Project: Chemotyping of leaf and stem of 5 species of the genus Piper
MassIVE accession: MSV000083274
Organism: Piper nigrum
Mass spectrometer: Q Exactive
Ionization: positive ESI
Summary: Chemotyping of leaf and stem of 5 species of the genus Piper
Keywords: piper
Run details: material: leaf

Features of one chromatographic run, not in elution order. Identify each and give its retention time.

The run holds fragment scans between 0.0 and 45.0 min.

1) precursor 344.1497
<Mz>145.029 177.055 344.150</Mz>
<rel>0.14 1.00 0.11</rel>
<annotation>"C9H5O2+" "C10H9O3+" "C19H22NO5+ (precursor)"</annotation>
-> Composition C19H22NO5+; not identified further. Likely class: Cinnamic acids and derivatives. RT = 14.4 min

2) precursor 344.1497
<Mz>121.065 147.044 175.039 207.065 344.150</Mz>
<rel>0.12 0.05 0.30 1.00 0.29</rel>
<annotation>"C8H9O+ (piece *CCc1ccc(O)cc1)" "C9H7O2+ coumaroyl acylium" "C10H7O3+" "C11H11O4+ (piece *C(=O)C=Cc1cc(OC)c(O)c(OC)c1)" "C19H22NO5+ (precursor)"</annotation>
-> [M+H]+, C19H21NO5, COc1cc(C=CC(=O)NCCc2ccc(O)cc2)cc(OC)c1O, N-trans-Sinapoyltyramine [level 2]. RT = 14.0 min

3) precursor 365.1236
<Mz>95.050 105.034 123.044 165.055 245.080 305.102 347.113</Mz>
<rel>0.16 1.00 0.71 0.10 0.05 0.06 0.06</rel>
<annotation>"C6H7O+" "C7H5O+" "C7H7O2+" "C9H9O3+" "C14H13O4+" "C16H17O6+ (loss of C2H4O2)" "C18H19O7+ (loss of H2O)"</annotation>
-> Composition C18H21O8+; not identified further. RT = 14.2 min.
Candidates for C18H20O8 [M+H]+, with the chance of each: CC(=O)OC1C=CC(O)C(O)(COC(=O)c2ccccc2)C1OC(C)=O, p=12%; not listed, p=88%

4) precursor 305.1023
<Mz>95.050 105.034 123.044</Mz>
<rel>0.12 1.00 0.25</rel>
<annotation>"C6H7O+" "C7H5O+" "C7H7O2+"</annotation>
-> Composition C16H17O6+; not identified further. Likely class: Benzene and substituted derivatives. RT = 14.2 min.
Candidates, with the chance of each: cleistodiendiol, CC(=O)OC1C=CC(O)C(O)C1=COC(=O)c1ccccc1 as [M+H]+, p=8%; CC(=O)OC1C=CC(O)C(O)C1(O)COC(=O)c1ccccc1 as [M+H-H2O]+, p=3%; CC(=O)OC1C=CC(O)C(O)(COC(=O)c2ccccc2)C1O as [M+H-H2O]+, p=3%; not listed, p=86%

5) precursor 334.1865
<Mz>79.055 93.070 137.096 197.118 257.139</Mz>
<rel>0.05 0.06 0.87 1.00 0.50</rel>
<annotation>"C6H7+" "C7H9+" "C9H13O+" "C11H17O3+" "C13H21O5+ (loss of C2H7NO2)"</annotation>
-> Composition C15H28NO7+; not identified further. RT = 14.5 min

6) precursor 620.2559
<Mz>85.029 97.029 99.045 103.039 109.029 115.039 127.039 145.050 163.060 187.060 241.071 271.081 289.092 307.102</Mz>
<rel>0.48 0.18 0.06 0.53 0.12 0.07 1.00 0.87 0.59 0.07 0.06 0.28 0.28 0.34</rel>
<annotation>"C4H5O2+" "C5H5O2+" "C5H7O2+" "C4H7O3+" "C6H5O2+" "C5H7O3+" "C6H7O3+" "C6H9O4+" "C6H11O5+" "C8H11O5+" "C11H13O6+" "C12H15O7+" "C12H17O8+" "C12H19O9+"</annotation>
-> Likely formula C27H38O15 ([M+NH4]+, ion C27H42NO15+). RT = 14.3 min

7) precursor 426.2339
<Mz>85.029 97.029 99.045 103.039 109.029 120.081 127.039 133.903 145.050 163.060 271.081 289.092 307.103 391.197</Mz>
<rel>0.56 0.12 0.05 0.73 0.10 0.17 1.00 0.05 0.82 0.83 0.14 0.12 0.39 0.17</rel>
<annotation>"C4H5O2+" "C5H5O2+" "C5H7O2+" "C4H7O3+" "C6H5O2+" "" "C6H7O3+" "" "C6H9O4+" "C6H11O5+" "" "" "" "C18H31O9+ (loss of H2O + NH3)"</annotation>
-> Likely formula C18H32O10 ([M+NH4]+, ion C18H36NO10+). RT = 13.4 min

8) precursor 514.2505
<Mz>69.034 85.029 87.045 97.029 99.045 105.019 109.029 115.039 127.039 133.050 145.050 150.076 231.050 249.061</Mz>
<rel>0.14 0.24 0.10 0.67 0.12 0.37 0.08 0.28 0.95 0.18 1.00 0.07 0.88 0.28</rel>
<annotation>"C4H5O+" "C4H5O2+" "C4H7O2+" "C5H5O2+" "C5H7O2+" "C3H5O4+" "C6H5O2+" "C5H7O3+" "C6H7O3+" "C5H9O4+" "C6H9O4+" "C5H12NO4+" "C9H11O7+" "C9H13O8+"</annotation>
-> Likely formula C21H36O13 ([M+NH4]+, ion C21H40NO13+). RT = 13.5 min

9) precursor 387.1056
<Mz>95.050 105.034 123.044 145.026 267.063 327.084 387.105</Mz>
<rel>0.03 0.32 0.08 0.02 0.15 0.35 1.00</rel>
<annotation>"C6H7O+" "C7H5O+" "C7H7O2+" "C7H6NaO2+" "C14H12NaO4+" "C16H16NaO6+ (loss of C2H4O2)" "C18H20NaO8+ (precursor)"</annotation>
-> Likely formula C18H20O8 ([M+Na]+, ion C18H20NaO8+). RT = 14.1 min.
Candidates for C18H20O8 [M+Na]+, with the chance of each: CC(=O)OC1C=CC(O)C(O)(COC(=O)c2ccccc2)C1OC(C)=O, p=19%; CC(=O)OC1C=CC(OC(C)=O)C(O)(COC(=O)c2ccccc2)C1O, p=7%; CC(=O)OC1C=CC(O)C(OC(C)=O)C1(O)COC(=O)c1ccccc1 (in silico), p=3%; not listed, p=71%

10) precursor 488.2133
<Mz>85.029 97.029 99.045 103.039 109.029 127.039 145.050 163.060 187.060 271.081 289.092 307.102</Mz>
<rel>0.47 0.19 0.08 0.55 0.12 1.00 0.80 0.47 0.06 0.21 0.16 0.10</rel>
<annotation>"C4H5O2+" "C5H5O2+" "C5H7O2+" "C4H7O3+" "C6H5O2+" "C6H7O3+" "C6H9O4+" "C6H11O5+" "" "C12H15O7+" "C12H17O8+" ""</annotation>
-> Level 3: related to the [M+NH4]+ ion of 2-(hydroxymethyl)-6-[[3,4,5-trihydroxy-6-(4-prop-2-enylphenoxy)oxan-2-yl]methoxy]oxane-3,4,5-triol, C=CCc1ccc(OC2OC(COC3OC(CO)C(O)C(O)C3O)C(O)C(O)C2O)cc1, with +C (+12.0000 Da). Ion C22H34NO11+, neutral C22H30O11. The formula is firmer than the structure. RT = 14.2 min

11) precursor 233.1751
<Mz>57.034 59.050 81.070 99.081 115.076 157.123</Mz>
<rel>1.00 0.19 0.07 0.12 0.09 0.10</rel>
<annotation>"C3H5O+" "C3H7O+" "C6H9+" "C6H11O+" "C6H11O2+" "C9H17O2+ (loss of C3H8O2)"</annotation>
-> Composition C12H25O4+; not identified further. RT = 13.5 min.
Candidates, with the chance of each: C=CCOCC(C)OCC(C)OCC(C)O as [M+H]+, p=5%; Tetrapropylene glycol, CC(O)COC(C)COC(C)COC(C)CO as [M+H-H2O]+, p=5%; not listed, p=90%

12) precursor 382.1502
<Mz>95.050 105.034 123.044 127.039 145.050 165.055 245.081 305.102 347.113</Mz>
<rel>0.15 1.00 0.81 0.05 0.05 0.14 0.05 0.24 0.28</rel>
<annotation>"C6H7O+" "C7H5O+" "C7H7O2+" "C6H7O3+" "C6H9O4+" "C9H9O3+" "C14H13O4+" "C16H17O6+ (loss of C2H7NO2)" "C18H19O7+ (loss of H2O + NH3)"</annotation>
-> Likely formula C18H20O8 ([M+NH4]+, ion C18H24NO8+). Likely class: Benzene and substituted derivatives. RT = 14.1 min

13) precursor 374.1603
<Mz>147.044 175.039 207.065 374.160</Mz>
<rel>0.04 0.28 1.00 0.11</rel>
<annotation>"C9H7O2+" "C10H7O3+" "C11H11O4+" "C20H24NO6+ (precursor)"</annotation>
-> Composition C20H24NO6+; not identified further. Likely class: Cinnamic acids and derivatives. RT = 14.4 min

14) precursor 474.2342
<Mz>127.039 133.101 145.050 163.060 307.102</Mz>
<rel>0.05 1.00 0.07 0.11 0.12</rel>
<annotation>"C6H7O3+" "C10H13+" "C6H9O4+" "C6H11O5+" "C12H19O9+"</annotation>
-> Tentative composition C22H36NO10+. RT = 14.1 min

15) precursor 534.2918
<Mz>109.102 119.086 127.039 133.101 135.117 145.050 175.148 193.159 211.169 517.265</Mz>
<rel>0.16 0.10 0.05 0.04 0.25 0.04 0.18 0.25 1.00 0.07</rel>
<annotation>"C8H13+" "C9H11+" "C6H7O3+" "C10H13+" "C10H15+" "C6H9O4+" "C13H19+" "C13H21O+" "C13H23O2+" "C25H41O11+ (loss of NH3)"</annotation>
-> Likely formula C25H40O11 ([M+NH4]+, ion C25H44NO11+). RT = 13.6 min.
Candidates for C25H40O11 [M+NH4]+, with the chance of each: CC1=CC(=O)CC(C)(C)C1CCC(C)OC1OC(CO)C(O)C(OC(=O)CC(C)(O)CC(=O)O)C1O, p=29%; not listed, p=71%

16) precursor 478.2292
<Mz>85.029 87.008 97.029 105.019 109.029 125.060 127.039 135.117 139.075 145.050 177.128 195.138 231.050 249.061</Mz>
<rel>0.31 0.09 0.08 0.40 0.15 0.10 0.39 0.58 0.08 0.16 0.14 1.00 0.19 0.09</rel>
<annotation>"C4H5O2+" "C3H3O3+" "C5H5O2+" "C3H5O4+" "C6H5O2+" "C7H9O2+" "C6H7O3+" "C10H15+" "C8H11O2+" "C6H9O4+" "C12H17O+" "C12H19O2+" "C9H11O7+" "C9H13O8+"</annotation>
-> Likely formula C21H32O11 ([M+NH4]+, ion C21H36NO11+). RT = 13.8 min.
Candidates for C21H32O11 [M+NH4]+, with the chance of each: CCC=CCC1C(CC(=O)O)CCC1OC1OC(COC(=O)CC(=O)O)C(O)C(O)C1O (in silico), p=12%; not listed, p=88%
